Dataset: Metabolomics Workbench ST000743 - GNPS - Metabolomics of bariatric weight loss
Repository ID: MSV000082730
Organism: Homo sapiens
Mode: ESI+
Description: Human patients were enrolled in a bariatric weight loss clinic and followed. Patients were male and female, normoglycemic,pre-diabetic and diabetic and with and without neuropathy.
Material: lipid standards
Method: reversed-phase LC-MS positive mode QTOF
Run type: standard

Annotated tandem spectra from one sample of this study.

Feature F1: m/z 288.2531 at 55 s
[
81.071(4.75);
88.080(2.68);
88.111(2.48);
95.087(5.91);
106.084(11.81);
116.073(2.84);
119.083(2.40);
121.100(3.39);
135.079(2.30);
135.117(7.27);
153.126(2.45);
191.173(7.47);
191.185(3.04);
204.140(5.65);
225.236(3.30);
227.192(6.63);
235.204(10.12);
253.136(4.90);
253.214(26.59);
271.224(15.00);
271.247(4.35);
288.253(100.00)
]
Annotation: Composition C16H34NO3+; not identified further. Confidence 0.92.
Annotated peaks: 81.071 C6H9+ | 95.087 C7H11+ (loss of C9H23NO3) | 121.100 C9H13+ (loss of C7H21NO3) | 135.117 C10H15+ (loss of C6H19NO3) | 235.204 C16H27O+ (loss of 2 H2O + NH3) | 253.214 C16H29O2+ (loss of H2O + NH3) | 271.224 C16H31O3+ (loss of NH3) | 288.253 precursor

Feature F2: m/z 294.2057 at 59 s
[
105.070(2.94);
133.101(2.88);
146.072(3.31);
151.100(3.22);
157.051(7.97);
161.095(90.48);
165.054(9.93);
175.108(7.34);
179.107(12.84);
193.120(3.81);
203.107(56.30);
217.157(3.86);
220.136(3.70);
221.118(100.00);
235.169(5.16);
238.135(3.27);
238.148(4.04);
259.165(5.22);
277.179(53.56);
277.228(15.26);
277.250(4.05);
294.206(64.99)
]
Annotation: Composition C17H28NO3+; not identified further. Confidence 1.00.
Annotated peaks: 161.095 C11H13O+ (loss of C6H15NO2) | 165.054 C9H9O3+ (loss of C8H19N) | 179.107 C11H15O2+ (loss of C6H13NO) | 221.118 C13H17O3+ (loss of C4H11N) | 235.169 C15H23O2+ (loss of C2H5NO) | 277.179 C17H25O3+ (loss of NH3) | 294.206 precursor

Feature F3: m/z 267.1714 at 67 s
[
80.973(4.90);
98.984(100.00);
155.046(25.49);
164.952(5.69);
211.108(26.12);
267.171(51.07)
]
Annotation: Tributyl phosphate, CCCCOP(=O)(OCCCC)OCCCC; C12H27O4P, [M+H]+. No standard was run. Confidence 0.92.
Chance of each structure for C12H27O4P [M+H]+: Tributyl phosphate, CCCCOP(=O)(OCCCC)OCCCC 92% | none of these 8%
Annotated peaks: 80.973 H2O3P+ (loss of C12H26O) | 98.984 H4O4P+ (loss of C12H24) | 155.046 C4H12O4P+ (loss of C8H16) | 211.108 C8H20O4P+ (loss of C4H8) | 267.171 precursor

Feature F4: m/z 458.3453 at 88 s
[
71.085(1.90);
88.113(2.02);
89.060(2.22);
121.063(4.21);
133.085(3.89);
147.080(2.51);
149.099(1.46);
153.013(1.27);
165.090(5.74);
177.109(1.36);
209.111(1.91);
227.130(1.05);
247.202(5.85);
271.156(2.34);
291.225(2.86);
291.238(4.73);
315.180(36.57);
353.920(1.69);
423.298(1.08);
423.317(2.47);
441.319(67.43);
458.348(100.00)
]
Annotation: C25H48NO6+; most likely C25H44O6 as [M+NH4]+. No structure assigned. Class: Benzene and substituted derivatives. Confidence 0.98.
Chance of each structure for C25H44O6 [M+NH4]+: CCCCCCC(C)(C)c1ccc(OCCOCCOCCOCCOCCO)cc1 50% | CCCCCCCCCc1ccc(OCCOCCOCCOCCOCCO)cc1 6% | CCC(C)CCC(CC)c1ccc(OCCOCCOCCOCCOCCO)cc1 4% | CCCCCC(C)(CC)c1ccc(OCCOCCOCCOCCOCCO)cc1 4% | none of these 36%
Annotated peaks: 121.063 C8H9O+ | 165.090 C10H13O2+ | 315.180 C16H27O6+ (loss of C9H21N) | 441.319 C25H45O6+ (loss of NH3) | 458.348 precursor

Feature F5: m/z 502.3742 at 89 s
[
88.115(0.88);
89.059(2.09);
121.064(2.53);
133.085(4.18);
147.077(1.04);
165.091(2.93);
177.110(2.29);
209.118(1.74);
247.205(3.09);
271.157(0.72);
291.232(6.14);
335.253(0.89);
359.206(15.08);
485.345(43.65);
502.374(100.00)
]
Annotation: C27H52NO7+; most likely C27H48O7 as [M+NH4]+. No structure assigned. Confidence 0.90.
Chance of each structure for C27H48O7 [M+NH4]+: CCCCCCC(C)(C)c1ccc(OCCOCCOCCOCCOCCOCCO)cc1 13% | CCCCCCCCCc1ccc(OCCOCCOCCOCCOCCOCCO)cc1 12% | none of these 75%
Annotated peaks: 121.064 C8H9O+ | 165.091 C10H13O2+ | 247.205 C17H27O+ | 359.206 C18H31O7+ (loss of C9H21N) | 485.345 C27H49O7+ (loss of NH3) | 502.374 precursor

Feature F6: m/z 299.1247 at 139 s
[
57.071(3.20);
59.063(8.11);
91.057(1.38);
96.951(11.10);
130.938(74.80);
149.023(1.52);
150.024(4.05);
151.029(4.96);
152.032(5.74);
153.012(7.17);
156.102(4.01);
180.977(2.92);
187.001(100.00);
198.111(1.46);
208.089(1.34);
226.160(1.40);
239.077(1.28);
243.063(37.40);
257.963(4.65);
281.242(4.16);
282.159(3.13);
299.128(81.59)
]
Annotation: C12H28O2PS2+; most likely C12H27O2PS2 as [M+H]+. No structure assigned. Confidence 0.93.
Chance of each structure for C12H27O2PS2 [M+H]+: 1-bis(butylsulfanyl)phosphoryloxybutane, CCCCOP(=O)(SCCCC)SCCCC 8% | CC(C)COP(=O)(SCC(C)C)SCC(C)C 8% | 2-bis(butan-2-ylsulfanyl)phosphoryloxybutane, CCC(C)OP(=O)(SC(C)CC)SC(C)CC 3% | none of these 81%
Annotated peaks: 96.951 H2O2PS+ | 130.938 H4O2PS2+ (loss of C12H24) | 187.001 C4H12O2PS2+ (loss of C8H16) | 243.063 C8H20O2PS2+ (loss of C4H8) | 299.128 precursor

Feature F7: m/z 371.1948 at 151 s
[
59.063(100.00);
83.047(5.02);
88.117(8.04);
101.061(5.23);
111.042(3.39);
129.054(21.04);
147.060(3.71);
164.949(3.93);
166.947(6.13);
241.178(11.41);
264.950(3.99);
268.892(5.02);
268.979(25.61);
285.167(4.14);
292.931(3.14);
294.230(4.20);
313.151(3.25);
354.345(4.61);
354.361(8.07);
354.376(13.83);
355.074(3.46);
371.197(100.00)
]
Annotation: Unknown.

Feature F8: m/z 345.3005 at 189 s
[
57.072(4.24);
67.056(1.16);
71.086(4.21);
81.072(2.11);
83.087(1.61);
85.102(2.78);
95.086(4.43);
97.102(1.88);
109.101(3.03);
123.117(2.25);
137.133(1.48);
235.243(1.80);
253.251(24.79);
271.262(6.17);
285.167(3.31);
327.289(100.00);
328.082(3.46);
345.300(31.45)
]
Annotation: Composition C20H41O4+; not identified further. Confidence 1.00.
Annotated peaks: 71.086 C5H11+ | 95.086 C7H11+ | 253.251 C17H33O+ (loss of C3H8O3) | 271.262 C17H35O2+ (loss of C3H6O2) | 327.289 C20H39O3+ (loss of H2O) | 345.300 precursor

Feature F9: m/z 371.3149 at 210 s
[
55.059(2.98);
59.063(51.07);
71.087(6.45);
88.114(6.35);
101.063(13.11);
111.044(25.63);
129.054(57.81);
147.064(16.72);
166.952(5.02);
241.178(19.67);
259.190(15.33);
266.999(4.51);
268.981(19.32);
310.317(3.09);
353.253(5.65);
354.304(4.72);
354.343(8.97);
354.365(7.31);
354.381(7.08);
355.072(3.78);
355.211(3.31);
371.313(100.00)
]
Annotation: C22H43O4+; most likely C22H42O4 as [M+H]+. No structure assigned. Confidence 0.97.
Chance of each structure for C22H42O4 [M+H]+: Di(2-ethylhexyl) adipate, CCCCC(CC)COC(=O)CCCCC(=O)OCC(CC)CCCC 30% | Dioctyl adipate, CCCCCCCCOC(=O)CCCCC(=O)OCCCCCCCC 13% | bis(3-methylheptyl) hexanedioate, CCCCC(C)CCOC(=O)CCCCC(=O)OCCC(C)CCCC 3% | none of these 54%
Annotated peaks: 71.087 C5H11+ | 111.044 C6H7O2+ | 129.054 C6H9O3+ | 147.064 C6H11O4+ | 241.178 C14H25O3+ (loss of C8H18O) | 259.190 C14H27O4+ (loss of C8H16) | 371.313 precursor

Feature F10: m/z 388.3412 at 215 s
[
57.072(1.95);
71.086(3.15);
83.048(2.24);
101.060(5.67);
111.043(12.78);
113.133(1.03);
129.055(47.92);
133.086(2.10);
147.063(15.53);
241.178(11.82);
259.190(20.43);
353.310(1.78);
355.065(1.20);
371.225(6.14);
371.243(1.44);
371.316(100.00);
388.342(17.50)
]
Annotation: Composition C22H46NO4+; not identified further. Confidence 1.00.
Annotated peaks: 101.060 C5H9O2+ | 111.043 C6H7O2+ | 129.055 C6H9O3+ | 259.190 C14H27O4+ (loss of C8H19N) | 371.316 C22H43O4+ (loss of NH3) | 388.342 precursor

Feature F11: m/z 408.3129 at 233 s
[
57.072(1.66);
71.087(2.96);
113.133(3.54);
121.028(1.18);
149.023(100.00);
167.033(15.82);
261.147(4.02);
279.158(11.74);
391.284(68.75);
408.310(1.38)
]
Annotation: C24H42NO4+; most likely C24H38O4 as [M+NH4]+. No structure assigned. Confidence 0.96.
Chance of each structure for C24H38O4 [M+NH4]+: Bis(2-ethylhexyl) terephthalate, CCCCC(CC)COC(=O)c1ccc(C(=O)OCC(CC)CCCC)cc1 30% | bis(2-ethylhexyl) benzene-1,3-dicarboxylate, CCCCC(CC)COC(=O)c1cccc(C(=O)OCC(CC)CCCC)c1 5% | none of these 65%
Annotated peaks: 149.023 C8H5O3+ | 167.033 C8H7O4+ | 279.158 C16H23O4+ (loss of C8H19N) | 391.284 C24H39O4+ (loss of NH3) | 408.310 precursor

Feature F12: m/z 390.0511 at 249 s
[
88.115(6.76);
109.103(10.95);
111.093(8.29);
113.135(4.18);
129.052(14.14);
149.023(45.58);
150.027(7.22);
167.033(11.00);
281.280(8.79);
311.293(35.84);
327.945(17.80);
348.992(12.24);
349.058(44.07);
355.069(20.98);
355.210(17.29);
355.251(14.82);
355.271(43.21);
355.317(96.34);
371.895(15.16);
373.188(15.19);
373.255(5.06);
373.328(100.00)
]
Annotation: Unassigned.

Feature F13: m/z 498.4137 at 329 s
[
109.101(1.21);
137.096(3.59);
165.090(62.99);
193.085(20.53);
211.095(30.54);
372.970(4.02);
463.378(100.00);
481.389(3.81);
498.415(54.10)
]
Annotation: Composition C29H56NO5+; not identified further. Confidence 0.99.
Annotated peaks: 165.090 C10H13O2+ | 193.085 C11H13O3+ | 211.095 C11H15O4+ | 463.378 C29H51O4+ (loss of H2O + NH3) | 498.415 precursor

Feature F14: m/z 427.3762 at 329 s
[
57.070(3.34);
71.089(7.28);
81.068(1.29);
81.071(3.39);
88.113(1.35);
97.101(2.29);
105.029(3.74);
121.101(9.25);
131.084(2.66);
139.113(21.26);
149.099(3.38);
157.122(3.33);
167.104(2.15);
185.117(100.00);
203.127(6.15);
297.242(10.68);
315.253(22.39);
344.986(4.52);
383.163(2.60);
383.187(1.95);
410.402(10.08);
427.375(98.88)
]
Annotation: C26H51O4+; most likely C26H50O4 as [M+H]+. No structure assigned. Confidence 0.99.
Chance of each structure for C26H50O4 [M+H]+: Dioctyl sebacate, CCCCCCCCOC(=O)CCCCCCCCC(=O)OCCCCCCCC 30% | bis (2ethylhexyl) sebacate, CCCCC(CC)COC(=O)CCCCCCCCC(=O)OCC(CC)CCCC 14% | bis(6-methylheptyl) decanedioate, CC(C)CCCCCOC(=O)CCCCCCCCC(=O)OCCCCCC(C)C 4% | none of these 52%
Annotated peaks: 121.101 C9H13+ | 185.117 C10H17O3+ | 203.127 C10H19O4+ | 297.242 C18H33O3+ (loss of C8H18O) | 315.253 C18H35O4+ (loss of C8H16) | 427.375 precursor

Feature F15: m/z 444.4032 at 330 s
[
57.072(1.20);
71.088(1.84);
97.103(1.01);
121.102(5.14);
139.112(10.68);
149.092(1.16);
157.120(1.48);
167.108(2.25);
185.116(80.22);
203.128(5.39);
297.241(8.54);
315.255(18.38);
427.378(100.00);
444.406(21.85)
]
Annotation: C26H54NO4+; most likely C26H50O4 as [M+NH4]+. No structure assigned. Confidence 1.00.
Chance of each structure for C26H50O4 [M+NH4]+: Dioctyl sebacate, CCCCCCCCOC(=O)CCCCCCCCC(=O)OCCCCCCCC 30% | bis (2ethylhexyl) sebacate, CCCCC(CC)COC(=O)CCCCCCCCC(=O)OCC(CC)CCCC 9% | bis(6-methylheptyl) decanedioate, CC(C)CCCCCOC(=O)CCCCCCCCC(=O)OCCCCCC(C)C 7% | none of these 54%
Annotated peaks: 139.112 C9H15O+ | 185.116 C10H17O3+ | 203.128 C10H19O4+ | 315.255 C18H35O4+ (loss of C8H19N) | 427.378 C26H51O4+ (loss of NH3) | 444.406 precursor

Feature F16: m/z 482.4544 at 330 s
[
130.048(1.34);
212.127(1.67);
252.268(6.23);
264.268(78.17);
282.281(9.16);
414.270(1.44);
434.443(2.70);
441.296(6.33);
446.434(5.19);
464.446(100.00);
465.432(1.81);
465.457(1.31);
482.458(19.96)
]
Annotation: Fragments are those of a ceramide. Mass fits Cer 18:1;O2/12:0, C30H59NO3, as [M+H]+.
Annotated peaks: 252.268 C17H34N+ | 264.268 C18H34N+ | 446.434 C30H56NO+ (loss of 2 H2O) | 464.446 C30H58NO2+ (loss of H2O) | 482.458 precursor

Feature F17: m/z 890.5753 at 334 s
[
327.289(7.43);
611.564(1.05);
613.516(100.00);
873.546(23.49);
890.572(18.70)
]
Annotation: C46H85NO13P+; most likely C46H81O13P as [M+NH4]+. No structure assigned. Confidence 0.99.
Annotated peaks: 327.289 C20H39O3+ | 613.516 C40H69O4+ | 873.546 C46H82O13P+ (loss of NH3) | 890.572 precursor

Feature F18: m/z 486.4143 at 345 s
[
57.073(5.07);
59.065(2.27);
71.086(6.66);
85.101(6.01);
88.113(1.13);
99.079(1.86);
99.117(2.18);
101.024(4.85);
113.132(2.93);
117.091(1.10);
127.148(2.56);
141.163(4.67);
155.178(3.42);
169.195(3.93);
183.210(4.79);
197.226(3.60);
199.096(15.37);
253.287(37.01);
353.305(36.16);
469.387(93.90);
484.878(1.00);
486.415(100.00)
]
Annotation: C28H56NO5+; most likely C28H52O5 as [M+NH4]+. No structure assigned. Confidence 0.97.
Annotated peaks: 71.086 C5H11+ | 85.101 C6H13+ | 101.024 C4H5O3+ | 141.163 C10H21+ | 169.195 C12H25+ | 183.210 C13H27+ | 199.096 C10H15O4+ | 253.287 C18H37+ | 353.305 C22H41O3+ (loss of C6H15NO2) | 469.387 C28H53O5+ (loss of NH3) | 486.415 precursor

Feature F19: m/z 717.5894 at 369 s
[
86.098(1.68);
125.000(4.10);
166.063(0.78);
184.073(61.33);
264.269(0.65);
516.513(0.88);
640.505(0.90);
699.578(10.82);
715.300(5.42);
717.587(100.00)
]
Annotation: Lipid: SM 35:1;O2 (C40H81N2O6P, [M+H]+).
Annotated peaks: 125.000 C2H6O4P+ | 184.073 C5H15NO4P+ | 699.578 C40H80N2O5P+ (loss of H2O) | 717.587 precursor

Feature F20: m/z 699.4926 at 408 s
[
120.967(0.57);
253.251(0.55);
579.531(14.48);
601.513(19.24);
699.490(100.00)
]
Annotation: C37H73NaO8P+; most likely C37H73O8P as [M+Na]+. No structure assigned. Confidence 0.99.
Annotated peaks: 579.531 C35H72NaO4+ (loss of C2HO4P) | 601.513 C37H70NaO4+ (loss of H3PO4) | 699.490 precursor

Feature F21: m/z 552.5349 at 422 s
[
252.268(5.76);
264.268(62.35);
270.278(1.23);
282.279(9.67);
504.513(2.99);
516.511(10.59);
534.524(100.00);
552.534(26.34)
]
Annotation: ceramide; Cer 18:1;O2/17:0; C35H69NO3; [M+H]+.
Annotated peaks: 252.268 C17H34N+ | 264.268 C18H34N+ | 282.279 C18H36NO+ | 516.511 C35H66NO+ (loss of 2 H2O) | 534.524 C35H68NO2+ (loss of H2O) | 552.534 precursor

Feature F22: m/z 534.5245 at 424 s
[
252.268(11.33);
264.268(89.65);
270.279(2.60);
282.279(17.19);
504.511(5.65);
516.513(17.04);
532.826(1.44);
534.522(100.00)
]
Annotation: Composition C35H68NO2+; not identified further. Confidence 1.00.
Annotated peaks: 252.268 C17H34N+ | 264.268 C18H34N+ | 282.279 C18H36NO+ | 504.511 C34H66NO+ (loss of CH2O) | 516.513 C35H66NO+ (loss of H2O) | 534.522 precursor

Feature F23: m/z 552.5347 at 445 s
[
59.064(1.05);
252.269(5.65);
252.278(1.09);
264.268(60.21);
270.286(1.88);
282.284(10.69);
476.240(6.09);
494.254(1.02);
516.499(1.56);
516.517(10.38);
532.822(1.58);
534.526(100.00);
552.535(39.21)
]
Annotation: C35H69NO3, seen as [M+H]+: Cer 18:1;O2/17:0.
Annotated peaks: 252.269 C17H34N+ | 264.268 C18H34N+ | 534.526 C35H68NO2+ (loss of H2O) | 552.535 precursor

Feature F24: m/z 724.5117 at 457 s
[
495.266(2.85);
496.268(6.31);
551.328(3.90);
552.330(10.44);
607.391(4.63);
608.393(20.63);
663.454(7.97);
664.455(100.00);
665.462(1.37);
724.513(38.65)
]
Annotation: No confident match or formula.

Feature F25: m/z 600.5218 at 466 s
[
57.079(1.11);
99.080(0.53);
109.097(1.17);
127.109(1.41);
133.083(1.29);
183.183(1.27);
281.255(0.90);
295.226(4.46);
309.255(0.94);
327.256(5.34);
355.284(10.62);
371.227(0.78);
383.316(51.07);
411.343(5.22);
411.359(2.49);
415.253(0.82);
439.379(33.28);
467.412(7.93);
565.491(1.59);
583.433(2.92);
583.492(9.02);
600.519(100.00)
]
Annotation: [M+NH4]+ of TG 32:0, C35H66O6 (rule-based lipid annotation).
Annotated peaks: 295.226 C18H31O3+ | 355.284 C21H39O4+ | 383.316 C23H43O4+ | 411.343 C25H47O4+ (loss of C10H23NO2) | 439.379 C27H51O4+ (loss of C8H19NO2) | 583.492 C35H67O6+ (loss of NH3) | 600.519 precursor
